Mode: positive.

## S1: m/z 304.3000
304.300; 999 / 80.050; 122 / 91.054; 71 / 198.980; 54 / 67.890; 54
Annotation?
Composition C21H38N+; not identified further. Likely class: Pyridines and derivatives. RT = 6.9 min.
Annotated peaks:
- 80.050 = C5H6N+
- 91.054 = C7H7+
- 304.300 = C21H38N+ precursor

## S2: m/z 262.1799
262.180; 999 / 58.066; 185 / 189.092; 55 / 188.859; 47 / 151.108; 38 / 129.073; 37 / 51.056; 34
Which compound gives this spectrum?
Composition C16H24NO2+; not identified further. RT = 6.8 min.
Annotated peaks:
- 58.066 = C3H8N+
- 189.092 = C12H13O2+ loss of C4H11N
- 262.180 = C16H24NO2+ precursor
Possible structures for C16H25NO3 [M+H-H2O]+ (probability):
- Axomadol, COc1cccc(C2(O)CC(O)CCC2CN(C)C)c1 (0.28)
- not listed (0.72)

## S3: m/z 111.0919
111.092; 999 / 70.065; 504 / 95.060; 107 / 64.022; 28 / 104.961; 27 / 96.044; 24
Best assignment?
Composition C6H11N2+; not identified further. RT = 6.7 min.
Annotated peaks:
- 70.065 = C4H8N+ loss of C2H3N
- 95.060 = C5H7N2+ loss of CH4
- 111.092 = C6H11N2+ precursor

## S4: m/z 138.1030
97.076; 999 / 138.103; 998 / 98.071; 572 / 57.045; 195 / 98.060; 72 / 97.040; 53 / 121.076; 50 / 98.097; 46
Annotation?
Composition C7H12N3+; not identified further. RT = 6.9 min.
Annotated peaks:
- 57.045 = C2H5N2+ loss of C5H7N
- 97.076 = C5H9N2+ loss of C2H3N
- 98.071 = C4H8N3+ loss of C3H4
- 98.097 = C6H12N+ loss of CN2
- 121.076 = C7H9N2+ loss of NH3
- 138.103 = C7H12N3+ precursor

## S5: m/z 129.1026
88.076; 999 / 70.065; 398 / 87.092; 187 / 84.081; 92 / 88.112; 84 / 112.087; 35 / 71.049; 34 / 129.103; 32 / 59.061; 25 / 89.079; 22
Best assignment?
Composition C6H13N2O+; not identified further. RT = 6.7 min.
Annotated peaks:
- 70.065 = C4H8N+ loss of C2H5NO
- 84.081 = C5H10N+ loss of CH3NO
- 87.092 = C4H11N2+ loss of C2H2O
- 88.076 = C4H10NO+ loss of C2H3N
- 129.103 = C6H13N2O+ precursor

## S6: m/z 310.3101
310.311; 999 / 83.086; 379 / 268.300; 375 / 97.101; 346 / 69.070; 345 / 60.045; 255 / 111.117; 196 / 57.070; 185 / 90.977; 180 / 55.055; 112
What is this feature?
Composition C20H40NO+; not identified further. RT = 6.9 min.
Annotated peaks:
- 55.055 = C4H7+
- 57.070 = C4H9+
- 60.045 = C2H6NO+
- 69.070 = C5H9+
- 83.086 = C6H11+
- 97.101 = C7H13+
- 111.117 = C8H15+
- 268.300 = C18H38N+ loss of C2H2O
- 310.311 = C20H40NO+ precursor
Possible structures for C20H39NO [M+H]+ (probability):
- N-[(Z)-octadec-9-enyl]acetamide, CCCCCCCCC=CCCCCCCCCNC(C)=O (0.30)
- not listed (0.70)

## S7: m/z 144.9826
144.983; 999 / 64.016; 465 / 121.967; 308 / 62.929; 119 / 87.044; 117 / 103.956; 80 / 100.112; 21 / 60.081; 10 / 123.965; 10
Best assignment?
Unknown. RT = 6.7 min

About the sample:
Organism: Staphylococcus aureus
Mass spectrometer: Q Exactive
Preparation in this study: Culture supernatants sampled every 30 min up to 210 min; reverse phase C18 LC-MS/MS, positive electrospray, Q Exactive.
Time: 030 min
Method: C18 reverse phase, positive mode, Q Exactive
Medium: RPMI + 10% LB
Material: culture supernatant
Study: U01 ReDU-MS2 Staphylococcus Aureus USA300 Orbitrap Tandem MS
Keywords: RPMI, CA-MHB, Exo-metabolomics
